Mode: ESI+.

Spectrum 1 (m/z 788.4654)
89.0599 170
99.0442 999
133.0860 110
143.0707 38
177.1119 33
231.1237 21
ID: C36H70NO17+; most likely C36H66O17 as [M+NH4]+. No structure assigned. Confidence 0.95. Retention time: 518 s.
Peaks:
m/z 133.0860 C6H13O3+
m/z 99.0442 C5H7O2+
m/z 89.0599 C4H9O2+

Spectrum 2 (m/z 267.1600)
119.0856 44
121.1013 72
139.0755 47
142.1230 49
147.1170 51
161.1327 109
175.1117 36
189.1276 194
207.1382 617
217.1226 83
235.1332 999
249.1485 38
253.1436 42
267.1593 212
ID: C15H23O4+; most likely C15H22O4 as [M+H]+. No structure assigned. Confidence 0.89. Retention time: 542 s.
Peaks:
m/z 267.1593 C15H23O4+ (precursor)
m/z 253.1436 C14H21O4+
m/z 235.1332 C14H19O3+
m/z 217.1226 C14H17O2+
m/z 207.1382 C13H19O2+
m/z 189.1276 C13H17O+
m/z 161.1327 C12H17+
m/z 147.1170 C11H15+
m/z 139.0755 C8H11O2+
m/z 121.1013 C9H13+
m/z 119.0856 C9H11+

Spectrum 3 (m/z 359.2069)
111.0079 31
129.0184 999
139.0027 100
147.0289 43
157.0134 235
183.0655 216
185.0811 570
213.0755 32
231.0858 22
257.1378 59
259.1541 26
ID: Ion formula C18H31O7+; adduct and structure open. Class: Carboxylic acids and derivatives. Confidence 1.00. Retention time: 561 s.
Peaks:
m/z 257.1378 C13H21O5+
m/z 185.0811 C9H13O4+
m/z 183.0655 C9H11O4+
m/z 157.0134 C6H5O5+
m/z 147.0289 C5H7O5+
m/z 129.0184 C5H5O4+

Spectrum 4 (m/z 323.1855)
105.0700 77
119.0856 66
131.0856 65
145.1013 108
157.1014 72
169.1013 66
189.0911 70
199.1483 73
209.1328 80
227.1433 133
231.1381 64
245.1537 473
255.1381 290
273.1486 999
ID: Ion formula C18H27O5+; adduct and structure open. Confidence 1.00. Retention time: 488 s.
Peaks:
m/z 273.1486 C17H21O3+
m/z 255.1381 C17H19O2+
m/z 245.1537 C16H21O2+
m/z 231.1381 C15H19O2+
m/z 227.1433 C16H19O+
m/z 209.1328 C16H17+
m/z 199.1483 C15H19+
m/z 189.0911 C12H13O2+
m/z 169.1013 C13H13+
m/z 157.1014 C12H13+
m/z 145.1013 C11H13+
m/z 131.0856 C10H11+
m/z 119.0856 C9H11+
m/z 105.0700 C8H9+

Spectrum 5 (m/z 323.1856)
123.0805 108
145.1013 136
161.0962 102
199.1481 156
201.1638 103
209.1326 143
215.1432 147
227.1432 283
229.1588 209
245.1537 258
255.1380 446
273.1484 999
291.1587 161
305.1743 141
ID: Ion formula C18H27O5+; adduct and structure open. Confidence 1.00. Retention time: 495 s.
Peaks:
m/z 305.1743 C18H25O4+
m/z 291.1587 C17H23O4+
m/z 273.1484 C17H21O3+
m/z 255.1380 C17H19O2+
m/z 245.1537 C16H21O2+
m/z 229.1588 C16H21O+
m/z 227.1432 C16H19O+
m/z 215.1432 C15H19O+
m/z 209.1326 C16H17+
m/z 201.1638 C15H21+
m/z 199.1481 C15H19+
m/z 161.0962 C11H13O+
m/z 145.1013 C11H13+
m/z 123.0805 C8H11O+

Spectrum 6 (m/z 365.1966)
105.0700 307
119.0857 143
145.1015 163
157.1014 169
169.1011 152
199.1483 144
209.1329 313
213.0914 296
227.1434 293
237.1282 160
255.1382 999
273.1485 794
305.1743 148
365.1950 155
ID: C20H29O6+; most likely C20H28O6 as [M+H]+. No structure assigned. Confidence 0.98. Retention time: 553 s.
Peaks:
m/z 365.1950 C20H29O6+ (precursor)
m/z 305.1743 C18H25O4+
m/z 273.1485 C17H21O3+
m/z 255.1382 C17H19O2+
m/z 237.1282 C17H17O+
m/z 227.1434 C16H19O+
m/z 199.1483 C15H19+
m/z 169.1011 C13H13+
m/z 157.1014 C12H13+
m/z 145.1015 C11H13+
m/z 119.0857 C9H11+
m/z 105.0700 C8H9+

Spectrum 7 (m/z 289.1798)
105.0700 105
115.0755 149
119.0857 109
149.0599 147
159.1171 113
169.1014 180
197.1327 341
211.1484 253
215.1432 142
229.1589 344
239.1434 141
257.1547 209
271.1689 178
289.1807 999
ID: Ion formula C18H25O3+; adduct and structure open. Confidence 1.00. Retention time: 564 s.
Peaks:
m/z 289.1807 C18H25O3+ (precursor)
m/z 271.1689 C18H23O2+
m/z 257.1547 C17H21O2+
m/z 239.1434 C17H19O+
m/z 229.1589 C16H21O+
m/z 215.1432 C15H19O+
m/z 211.1484 C16H19+
m/z 197.1327 C15H17+
m/z 169.1014 C13H13+
m/z 159.1171 C12H15+
m/z 149.0599 C9H9O2+
m/z 119.0857 C9H11+
m/z 115.0755 C6H11O2+
m/z 105.0700 C8H9+

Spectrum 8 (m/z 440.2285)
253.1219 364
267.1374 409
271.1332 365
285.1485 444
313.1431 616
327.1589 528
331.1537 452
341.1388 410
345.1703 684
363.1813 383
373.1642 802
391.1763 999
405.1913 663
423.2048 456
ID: C22H34NO8+; most likely C22H30O8 as [M+NH4]+. No structure assigned. Confidence 0.95. Retention time: 492 s.
Peaks:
m/z 405.1913 C22H29O7+
m/z 391.1763 C21H27O7+
m/z 373.1642 C21H25O6+
m/z 363.1813 C20H27O6+
m/z 345.1703 C20H25O5+
m/z 341.1388 C20H21O5+
m/z 331.1537 C19H23O5+
m/z 327.1589 C20H23O4+
m/z 313.1431 C19H21O4+

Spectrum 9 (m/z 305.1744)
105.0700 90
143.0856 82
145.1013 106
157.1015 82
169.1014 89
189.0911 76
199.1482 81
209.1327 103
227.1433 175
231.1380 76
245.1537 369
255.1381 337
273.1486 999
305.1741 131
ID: Ion formula C18H25O4+; adduct and structure open. Confidence 1.00. Retention time: 487 s.
Peaks:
m/z 305.1741 C18H25O4+ (precursor)
m/z 273.1486 C17H21O3+
m/z 255.1381 C17H19O2+
m/z 245.1537 C16H21O2+
m/z 231.1380 C15H19O2+
m/z 227.1433 C16H19O+
m/z 209.1327 C16H17+
m/z 199.1482 C15H19+
m/z 189.0911 C12H13O2+
m/z 169.1014 C13H13+
m/z 157.1015 C12H13+
m/z 145.1013 C11H13+
m/z 143.0856 C11H11+
m/z 105.0700 C8H9+

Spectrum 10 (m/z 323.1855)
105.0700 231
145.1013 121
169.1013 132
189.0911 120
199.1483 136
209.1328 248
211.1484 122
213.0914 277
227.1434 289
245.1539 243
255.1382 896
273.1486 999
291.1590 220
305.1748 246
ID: Ion formula C18H27O5+; adduct and structure open. Confidence 1.00. Retention time: 501 s.
Peaks:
m/z 305.1748 C18H25O4+
m/z 291.1590 C17H23O4+
m/z 273.1486 C17H21O3+
m/z 255.1382 C17H19O2+
m/z 245.1539 C16H21O2+
m/z 227.1434 C16H19O+
m/z 211.1484 C16H19+
m/z 209.1328 C16H17+
m/z 199.1483 C15H19+
m/z 189.0911 C12H13O2+
m/z 169.1013 C13H13+
m/z 145.1013 C11H13+
m/z 105.0700 C8H9+

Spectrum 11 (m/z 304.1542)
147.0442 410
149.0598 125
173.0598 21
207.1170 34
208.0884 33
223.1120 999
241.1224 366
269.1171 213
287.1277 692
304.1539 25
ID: C17H22NO4+; most likely C17H18O4 as [M+NH4]+. No structure assigned. Confidence 0.96. Retention time: 484 s.
Peaks:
m/z 304.1539 C17H22NO4+ (precursor)
m/z 287.1277 C17H19O4+
m/z 269.1171 C17H17O3+
m/z 241.1224 C16H17O2+
m/z 223.1120 C16H15O+
m/z 149.0598 C9H9O2+
m/z 147.0442 C9H7O2+

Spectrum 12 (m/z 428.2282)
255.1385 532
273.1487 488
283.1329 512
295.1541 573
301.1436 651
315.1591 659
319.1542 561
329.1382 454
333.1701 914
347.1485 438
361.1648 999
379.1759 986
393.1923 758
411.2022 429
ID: C21H34NO8+; most likely C21H30O8 as [M+NH4]+. No structure assigned. Confidence 0.96. Retention time: 489 s.
Peaks:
m/z 411.2022 C21H31O8+
m/z 393.1923 C21H29O7+
m/z 379.1759 C20H27O7+
m/z 361.1648 C20H25O6+
m/z 347.1485 C19H23O6+
m/z 333.1701 C19H25O5+
m/z 329.1382 C19H21O5+
m/z 319.1542 C18H23O5+
m/z 315.1591 C19H23O4+
m/z 301.1436 C18H21O4+
m/z 295.1541 C16H23O5+
m/z 283.1329 C18H19O3+

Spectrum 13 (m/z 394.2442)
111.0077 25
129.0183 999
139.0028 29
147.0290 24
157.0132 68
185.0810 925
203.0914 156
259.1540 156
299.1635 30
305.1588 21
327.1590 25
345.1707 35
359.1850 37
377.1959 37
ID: C18H36NO8+; most likely C18H32O8 as [M+NH4]+. No structure assigned. Class: Carboxylic acids and derivatives. Confidence 0.96. Retention time: 555 s.
Peaks:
m/z 259.1540 C13H23O5+
m/z 203.0914 C9H15O5+
m/z 185.0810 C9H13O4+
m/z 157.0132 C6H5O5+
m/z 129.0183 C5H5O4+

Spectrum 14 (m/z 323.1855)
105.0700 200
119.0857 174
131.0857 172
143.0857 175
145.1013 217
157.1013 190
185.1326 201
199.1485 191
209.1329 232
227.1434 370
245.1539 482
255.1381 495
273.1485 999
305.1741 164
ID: C18H27O5+; most likely C18H26O5 as [M+H]+. No structure assigned. Confidence 0.90. Retention time: 507 s.
Peaks:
m/z 305.1741 C18H25O4+
m/z 273.1485 C17H21O3+
m/z 255.1381 C17H19O2+
m/z 245.1539 C16H21O2+
m/z 227.1434 C16H19O+
m/z 209.1329 C16H17+
m/z 199.1485 C15H19+
m/z 185.1326 C14H17+
m/z 157.1013 C12H13+
m/z 145.1013 C11H13+
m/z 143.0857 C11H11+
m/z 131.0857 C10H11+
m/z 119.0857 C9H11+
m/z 105.0700 C8H9+

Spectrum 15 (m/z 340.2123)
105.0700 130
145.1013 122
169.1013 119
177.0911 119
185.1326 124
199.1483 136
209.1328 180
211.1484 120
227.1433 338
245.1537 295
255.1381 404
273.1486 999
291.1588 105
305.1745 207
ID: Ion formula C18H30NO5+; adduct and structure open. Confidence 1.00. Retention time: 505 s.
Peaks:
m/z 305.1745 C18H25O4+
m/z 291.1588 C17H23O4+
m/z 273.1486 C17H21O3+
m/z 255.1381 C17H19O2+
m/z 245.1537 C16H21O2+
m/z 227.1433 C16H19O+
m/z 211.1484 C16H19+
m/z 209.1328 C16H17+
m/z 199.1483 C15H19+
m/z 185.1326 C14H17+
m/z 177.0911 C11H13O2+
m/z 169.1013 C13H13+
m/z 145.1013 C11H13+
m/z 105.0700 C8H9+

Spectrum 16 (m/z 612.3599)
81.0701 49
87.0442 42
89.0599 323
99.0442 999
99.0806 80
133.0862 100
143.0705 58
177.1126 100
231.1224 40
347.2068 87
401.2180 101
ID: C28H54NO13+; most likely C28H50O13 as [M+NH4]+. No structure assigned. Class: Carboxylic acids and derivatives. Confidence 0.97. Retention time: 500 s.
Peaks:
m/z 347.2068 C17H31O7+
m/z 177.1126 C8H17O4+
m/z 143.0705 C7H11O3+
m/z 133.0862 C6H13O3+
m/z 99.0806 C6H11O+
m/z 99.0442 C5H7O2+
m/z 89.0599 C4H9O2+
m/z 87.0442 C4H7O2+
m/z 81.0701 C6H9+

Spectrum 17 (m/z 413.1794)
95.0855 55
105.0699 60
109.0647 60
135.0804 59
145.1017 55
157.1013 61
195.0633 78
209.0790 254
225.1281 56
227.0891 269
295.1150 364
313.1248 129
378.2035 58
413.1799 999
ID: C18H30NaO9+; most likely C18H30O9 as [M+Na]+. No structure assigned. Class: Carboxylic acids and derivatives. This ion alone may not settle the call. Confidence 0.91. Retention time: 499 s.
Peaks:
m/z 413.1799 C18H30NaO9+ (precursor)
m/z 313.1248 C13H22NaO7+
m/z 295.1150 C13H20NaO6+
m/z 227.0891 C9H16NaO5+
m/z 225.1281 C16H17O+
m/z 209.0790 C9H14NaO4+
m/z 195.0633 C8H12NaO4+
m/z 157.1013 C12H13+
m/z 145.1017 C11H13+
m/z 135.0804 C9H11O+
m/z 109.0647 C7H9O+
m/z 105.0699 C8H9+
m/z 95.0855 C7H11+

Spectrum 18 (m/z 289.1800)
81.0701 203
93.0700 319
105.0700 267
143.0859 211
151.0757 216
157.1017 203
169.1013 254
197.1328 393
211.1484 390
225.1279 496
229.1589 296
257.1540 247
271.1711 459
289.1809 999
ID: Ion formula C18H25O3+; adduct and structure open. Confidence 0.99. Retention time: 531 s.
Peaks:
m/z 289.1809 C18H25O3+ (precursor)
m/z 257.1540 C17H21O2+
m/z 229.1589 C16H21O+
m/z 225.1279 C16H17O+
m/z 211.1484 C16H19+
m/z 197.1328 C15H17+
m/z 169.1013 C13H13+
m/z 157.1017 C12H13+
m/z 151.0757 C9H11O2+
m/z 143.0859 C11H11+
m/z 105.0700 C8H9+
m/z 93.0700 C7H9+
m/z 81.0701 C6H9+

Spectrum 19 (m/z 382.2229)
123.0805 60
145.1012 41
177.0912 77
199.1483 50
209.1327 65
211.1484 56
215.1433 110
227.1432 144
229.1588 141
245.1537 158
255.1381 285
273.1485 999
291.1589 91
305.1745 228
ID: C20H32NO6+; most likely C20H28O6 as [M+NH4]+. No structure assigned. Confidence 0.98. Retention time: 564 s.
Peaks:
m/z 305.1745 C18H25O4+
m/z 291.1589 C17H23O4+
m/z 273.1485 C17H21O3+
m/z 255.1381 C17H19O2+
m/z 245.1537 C16H21O2+
m/z 229.1588 C16H21O+
m/z 215.1433 C15H19O+
m/z 209.1327 C16H17+
m/z 199.1483 C15H19+
m/z 177.0912 C11H13O2+
m/z 145.1012 C11H13+
m/z 123.0805 C8H11O+

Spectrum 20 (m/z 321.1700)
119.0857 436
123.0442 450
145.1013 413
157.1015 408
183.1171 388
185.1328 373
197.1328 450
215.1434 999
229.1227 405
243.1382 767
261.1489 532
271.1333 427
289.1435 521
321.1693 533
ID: Ion formula C18H25O5+; adduct and structure open. Confidence 0.99. Retention time: 499 s.
Peaks:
m/z 321.1693 C18H25O5+ (precursor)
m/z 289.1435 C17H21O4+
m/z 271.1333 C17H19O3+
m/z 261.1489 C16H21O3+
m/z 243.1382 C16H19O2+
m/z 229.1227 C15H17O2+
m/z 215.1434 C15H19O+
m/z 197.1328 C15H17+
m/z 185.1328 C14H17+
m/z 183.1171 C14H15+
m/z 157.1015 C12H13+
m/z 145.1013 C11H13+
m/z 123.0442 C7H7O2+
m/z 119.0857 C9H11+

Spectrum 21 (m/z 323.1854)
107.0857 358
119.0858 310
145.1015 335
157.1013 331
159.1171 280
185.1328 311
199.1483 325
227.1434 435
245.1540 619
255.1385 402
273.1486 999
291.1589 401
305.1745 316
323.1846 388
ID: C18H27O5+; most likely C18H26O5 as [M+H]+. No structure assigned. Confidence 0.87. Retention time: 527 s.
Peaks:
m/z 323.1846 C18H27O5+ (precursor)
m/z 305.1745 C18H25O4+
m/z 291.1589 C17H23O4+
m/z 273.1486 C17H21O3+
m/z 255.1385 C17H19O2+
m/z 245.1540 C16H21O2+
m/z 227.1434 C16H19O+
m/z 199.1483 C15H19+
m/z 185.1328 C14H17+
m/z 159.1171 C12H15+
m/z 157.1013 C12H13+
m/z 145.1015 C11H13+
m/z 119.0858 C9H11+
m/z 107.0857 C8H11+

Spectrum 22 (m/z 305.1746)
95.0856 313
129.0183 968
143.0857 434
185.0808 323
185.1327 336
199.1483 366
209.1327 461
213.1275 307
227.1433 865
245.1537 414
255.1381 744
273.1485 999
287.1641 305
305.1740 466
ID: Ion formula C18H25O4+; adduct and structure open. Confidence 1.00. Possibly an in-source product of scan 19. Retention time: 565 s.
Peaks:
m/z 305.1740 C18H25O4+ (precursor)
m/z 287.1641 C18H23O3+
m/z 273.1485 C17H21O3+
m/z 255.1381 C17H19O2+
m/z 245.1537 C16H21O2+
m/z 227.1433 C16H19O+
m/z 213.1275 C15H17O+
m/z 209.1327 C16H17+
m/z 199.1483 C15H19+
m/z 185.1327 C14H17+
m/z 185.0808 C9H13O4+
m/z 143.0857 C11H11+
m/z 129.0183 C5H5O4+
m/z 95.0856 C7H11+

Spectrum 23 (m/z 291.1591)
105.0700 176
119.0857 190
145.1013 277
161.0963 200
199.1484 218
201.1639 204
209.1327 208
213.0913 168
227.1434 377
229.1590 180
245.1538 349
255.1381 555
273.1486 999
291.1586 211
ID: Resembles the [M+H]+ spectrum of 14-Hydroxy-Parthenolide (C=C1C(=O)OC2C1CCC(CO)=CCCC1(C)OC21, m/z 265.1434); the precursor differs by +C2H2. Formula C17H22O4, [M+H]+. The scaffold is a hypothesis. Retention time: 496 s.
Peaks:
m/z 291.1586 C17H23O4+ (precursor)
m/z 273.1486 C17H21O3+
m/z 255.1381 C17H19O2+
m/z 245.1538 C16H21O2+
m/z 227.1434 C16H19O+
m/z 213.0913 C14H13O2+
m/z 209.1327 C16H17+
m/z 199.1484 C15H19+
m/z 161.0963 C11H13O+
m/z 145.1013 C11H13+
m/z 119.0857 C9H11+
m/z 105.0700 C8H9+

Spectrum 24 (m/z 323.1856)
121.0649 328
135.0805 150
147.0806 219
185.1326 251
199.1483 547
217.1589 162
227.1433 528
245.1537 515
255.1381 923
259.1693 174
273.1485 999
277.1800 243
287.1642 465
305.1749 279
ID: C18H27O5+; most likely C18H26O5 as [M+H]+. No structure assigned. Confidence 0.87. Retention time: 550 s.
Peaks:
m/z 305.1749 C18H25O4+
m/z 287.1642 C18H23O3+
m/z 277.1800 C17H25O3+
m/z 273.1485 C17H21O3+
m/z 259.1693 C17H23O2+
m/z 255.1381 C17H19O2+
m/z 245.1537 C16H21O2+
m/z 227.1433 C16H19O+
m/z 217.1589 C15H21O+
m/z 199.1483 C15H19+
m/z 185.1326 C14H17+
m/z 147.0806 C10H11O+
m/z 135.0805 C9H11O+
m/z 121.0649 C8H9O+

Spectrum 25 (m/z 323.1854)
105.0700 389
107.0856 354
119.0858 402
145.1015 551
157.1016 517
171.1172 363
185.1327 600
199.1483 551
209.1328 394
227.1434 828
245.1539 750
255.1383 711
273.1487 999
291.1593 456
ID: C18H27O5+; most likely C18H26O5 as [M+H]+. No structure assigned. Confidence 0.89. Retention time: 533 s.
Peaks:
m/z 291.1593 C17H23O4+
m/z 273.1487 C17H21O3+
m/z 255.1383 C17H19O2+
m/z 245.1539 C16H21O2+
m/z 227.1434 C16H19O+
m/z 209.1328 C16H17+
m/z 199.1483 C15H19+
m/z 185.1327 C14H17+
m/z 171.1172 C13H15+
m/z 157.1016 C12H13+
m/z 145.1015 C11H13+
m/z 119.0858 C9H11+
m/z 107.0856 C8H11+
m/z 105.0700 C8H9+

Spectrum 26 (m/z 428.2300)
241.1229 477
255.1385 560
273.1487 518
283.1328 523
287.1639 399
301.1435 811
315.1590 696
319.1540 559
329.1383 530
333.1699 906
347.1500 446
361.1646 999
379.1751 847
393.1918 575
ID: C21H34NO8+; most likely C21H30O8 as [M+NH4]+. No structure assigned. Confidence 0.95. Retention time: 498 s.
Peaks:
m/z 393.1918 C21H29O7+
m/z 379.1751 C20H27O7+
m/z 361.1646 C20H25O6+
m/z 347.1500 C19H23O6+
m/z 333.1699 C19H25O5+
m/z 329.1383 C19H21O5+
m/z 319.1540 C18H23O5+
m/z 315.1590 C19H23O4+
m/z 301.1435 C18H21O4+
m/z 287.1639 C18H23O3+
m/z 283.1328 C18H19O3+

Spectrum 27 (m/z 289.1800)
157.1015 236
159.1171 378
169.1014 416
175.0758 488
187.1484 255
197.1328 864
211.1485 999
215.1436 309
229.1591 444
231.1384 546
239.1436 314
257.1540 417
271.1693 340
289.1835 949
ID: Ion formula C18H25O3+; adduct and structure open. Confidence 1.00. Retention time: 570 s.
Peaks:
m/z 289.1835 C18H25O3+ (precursor)
m/z 271.1693 C18H23O2+
m/z 257.1540 C17H21O2+
m/z 239.1436 C17H19O+
m/z 231.1384 C15H19O2+
m/z 229.1591 C16H21O+
m/z 215.1436 C15H19O+
m/z 211.1485 C16H19+
m/z 197.1328 C15H17+
m/z 187.1484 C14H19+
m/z 175.0758 C11H11O2+
m/z 169.1014 C13H13+
m/z 159.1171 C12H15+
m/z 157.1015 C12H13+

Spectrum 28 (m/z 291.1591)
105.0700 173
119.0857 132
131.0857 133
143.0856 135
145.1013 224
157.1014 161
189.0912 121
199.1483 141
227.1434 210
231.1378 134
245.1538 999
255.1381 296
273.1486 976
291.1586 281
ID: Ion formula C17H23O4+; adduct and structure open. Confidence 1.00. Retention time: 484 s.
Peaks:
m/z 291.1586 C17H23O4+ (precursor)
m/z 273.1486 C17H21O3+
m/z 255.1381 C17H19O2+
m/z 245.1538 C16H21O2+
m/z 231.1378 C15H19O2+
m/z 227.1434 C16H19O+
m/z 199.1483 C15H19+
m/z 189.0912 C12H13O2+
m/z 157.1014 C12H13+
m/z 145.1013 C11H13+
m/z 143.0856 C11H11+
m/z 131.0857 C10H11+
m/z 119.0857 C9H11+
m/z 105.0700 C8H9+

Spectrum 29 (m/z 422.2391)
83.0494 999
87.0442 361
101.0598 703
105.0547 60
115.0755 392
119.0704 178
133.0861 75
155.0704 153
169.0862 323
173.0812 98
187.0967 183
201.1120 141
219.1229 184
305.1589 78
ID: C19H36NO9+; most likely C19H32O9 as [M+NH4]+. No structure assigned. Confidence 0.93. Retention time: 540 s.
Peaks:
m/z 305.1589 C14H25O7+
m/z 219.1229 C10H19O5+
m/z 201.1120 C10H17O4+
m/z 187.0967 C9H15O4+
m/z 173.0812 C8H13O4+
m/z 169.0862 C9H13O3+
m/z 155.0704 C8H11O3+
m/z 133.0861 C6H13O3+
m/z 119.0704 C5H11O3+
m/z 115.0755 C6H11O2+
m/z 105.0547 C4H9O3+
m/z 101.0598 C5H9O2+
m/z 87.0442 C4H7O2+
m/z 83.0494 C5H7O+

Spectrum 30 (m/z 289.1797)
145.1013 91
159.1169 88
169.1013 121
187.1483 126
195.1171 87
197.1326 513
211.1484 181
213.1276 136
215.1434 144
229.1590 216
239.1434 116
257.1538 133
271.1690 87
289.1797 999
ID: Ion formula C18H25O3+; adduct and structure open. Confidence 1.00. Retention time: 538 s.
Peaks:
m/z 289.1797 C18H25O3+ (precursor)
m/z 271.1690 C18H23O2+
m/z 257.1538 C17H21O2+
m/z 239.1434 C17H19O+
m/z 229.1590 C16H21O+
m/z 215.1434 C15H19O+
m/z 213.1276 C15H17O+
m/z 211.1484 C16H19+
m/z 197.1326 C15H17+
m/z 195.1171 C15H15+
m/z 187.1483 C14H19+
m/z 169.1013 C13H13+
m/z 159.1169 C12H15+
m/z 145.1013 C11H13+

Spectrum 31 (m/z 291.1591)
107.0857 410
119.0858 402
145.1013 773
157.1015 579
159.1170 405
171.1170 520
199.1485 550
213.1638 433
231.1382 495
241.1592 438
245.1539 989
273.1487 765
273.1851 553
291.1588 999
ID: Ion formula C17H23O4+; adduct and structure open. Confidence 1.00. Retention time: 490 s.
Peaks:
m/z 291.1588 C17H23O4+ (precursor)
m/z 273.1487 C17H21O3+
m/z 245.1539 C16H21O2+
m/z 231.1382 C15H19O2+
m/z 213.1638 C16H21+
m/z 199.1485 C15H19+
m/z 171.1170 C13H15+
m/z 159.1170 C12H15+
m/z 157.1015 C12H13+
m/z 145.1013 C11H13+
m/z 119.0858 C9H11+
m/z 107.0857 C8H11+

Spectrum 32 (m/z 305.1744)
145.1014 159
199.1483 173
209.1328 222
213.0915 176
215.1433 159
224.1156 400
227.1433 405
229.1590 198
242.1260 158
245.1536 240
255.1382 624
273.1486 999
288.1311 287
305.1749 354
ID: Ion formula C18H25O4+; adduct and structure open. Confidence 1.00. Retention time: 495 s.
Peaks:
m/z 305.1749 C18H25O4+ (precursor)
m/z 273.1486 C17H21O3+
m/z 255.1382 C17H19O2+
m/z 245.1536 C16H21O2+
m/z 229.1590 C16H21O+
m/z 227.1433 C16H19O+
m/z 215.1433 C15H19O+
m/z 209.1328 C16H17+
m/z 199.1483 C15H19+
m/z 145.1014 C11H13+

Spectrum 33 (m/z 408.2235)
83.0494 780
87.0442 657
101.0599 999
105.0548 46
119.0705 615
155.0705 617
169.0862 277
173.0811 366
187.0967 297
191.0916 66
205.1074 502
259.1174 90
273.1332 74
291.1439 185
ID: C18H34NO9+; most likely C18H30O9 as [M+NH4]+. No structure assigned. Class: Carboxylic acids and derivatives. Confidence 0.97. Retention time: 498 s.
Peaks:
m/z 291.1439 C13H23O7+
m/z 273.1332 C13H21O6+
m/z 259.1174 C12H19O6+
m/z 205.1074 C9H17O5+
m/z 191.0916 C8H15O5+
m/z 187.0967 C9H15O4+
m/z 173.0811 C8H13O4+
m/z 169.0862 C9H13O3+
m/z 155.0705 C8H11O3+
m/z 119.0705 C5H11O3+
m/z 105.0548 C4H9O3+
m/z 101.0599 C5H9O2+
m/z 87.0442 C4H7O2+
m/z 83.0494 C5H7O+

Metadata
Source given for the study: environmental samples
MS platform: Q Exactive
Material: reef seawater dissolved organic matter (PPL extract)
Setting: coral reef, Moorea
Extract: solid-phase extraction (PPL)
Data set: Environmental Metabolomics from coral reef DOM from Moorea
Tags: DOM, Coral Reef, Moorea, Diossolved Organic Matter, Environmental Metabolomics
